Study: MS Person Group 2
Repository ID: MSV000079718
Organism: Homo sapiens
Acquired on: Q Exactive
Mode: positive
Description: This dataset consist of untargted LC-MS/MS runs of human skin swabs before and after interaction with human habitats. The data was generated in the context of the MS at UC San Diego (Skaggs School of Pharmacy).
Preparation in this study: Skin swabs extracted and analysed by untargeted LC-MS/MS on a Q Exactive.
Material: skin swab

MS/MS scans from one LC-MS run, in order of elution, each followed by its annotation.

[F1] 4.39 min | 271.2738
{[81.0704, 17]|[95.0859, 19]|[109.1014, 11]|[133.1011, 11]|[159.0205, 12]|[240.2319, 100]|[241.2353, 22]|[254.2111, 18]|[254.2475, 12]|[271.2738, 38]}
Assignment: Likely formula C16H34N2O ([M+H]+, ion C16H35N2O+). (p = 0.96).
Peak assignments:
- 81.0704 C6H9+
- 95.0859 C7H11+
- 109.1014 C8H13+
- 133.1011 C10H13+
- 240.2319 C15H30NO+
- 254.2475 C16H32NO+
- 271.2738 C16H35N2O+ (precursor)
Possible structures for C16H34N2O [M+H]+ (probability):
- N-[3-(methylamino)propyl]dodecanamide, CCCCCCCCCCCC(=O)NCCCNC (0.25)
- other (0.75)

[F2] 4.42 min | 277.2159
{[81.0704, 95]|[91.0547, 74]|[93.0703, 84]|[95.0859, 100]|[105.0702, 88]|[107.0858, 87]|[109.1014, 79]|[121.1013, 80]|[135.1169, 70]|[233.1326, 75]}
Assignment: Not annotated.

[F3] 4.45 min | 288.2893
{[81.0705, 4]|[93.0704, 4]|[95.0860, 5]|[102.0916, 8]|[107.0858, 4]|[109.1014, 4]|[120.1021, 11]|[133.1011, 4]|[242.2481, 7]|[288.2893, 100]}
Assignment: Ion formula C17H38NO2+; adduct and structure open. (p = 0.93).
Peak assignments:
- 81.0705 C6H9+
- 93.0704 C7H9+
- 95.0860 C7H11+
- 107.0858 C8H11+
- 109.1014 C8H13+
- 242.2481 C15H32NO+
- 288.2893 C17H38NO2+ (precursor)

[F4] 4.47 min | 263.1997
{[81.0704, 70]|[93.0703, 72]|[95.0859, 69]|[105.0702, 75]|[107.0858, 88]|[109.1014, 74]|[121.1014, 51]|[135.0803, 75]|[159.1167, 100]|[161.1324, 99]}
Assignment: Ion formula C17H27O2+; adduct and structure open. (p = 1.00).
Peak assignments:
- 81.0704 C6H9+
- 93.0703 C7H9+
- 95.0859 C7H11+
- 105.0702 C8H9+
- 107.0858 C8H11+
- 109.1014 C8H13+
- 121.1014 C9H13+
- 135.0803 C9H11O+
- 159.1167 C12H15+
- 161.1324 C12H17+

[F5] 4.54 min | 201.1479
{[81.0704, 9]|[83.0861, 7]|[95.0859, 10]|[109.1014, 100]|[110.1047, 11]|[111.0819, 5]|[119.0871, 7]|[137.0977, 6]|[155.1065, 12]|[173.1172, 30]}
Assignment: Likely formula C11H20O3 ([M+H]+, ion C11H21O3+). Class: Fatty Acyls. (p = 0.97).
Peak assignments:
- 81.0704 C6H9+
- 83.0861 C6H11+
- 95.0859 C7H11+
- 109.1014 C8H13+
- 155.1065 C9H15O2+
- 173.1172 C9H17O3+
Possible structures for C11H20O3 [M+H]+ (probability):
- Ethyl 9-oxononanoate, CCOC(=O)CCCCCCCC=O (0.27)
- other (0.73)
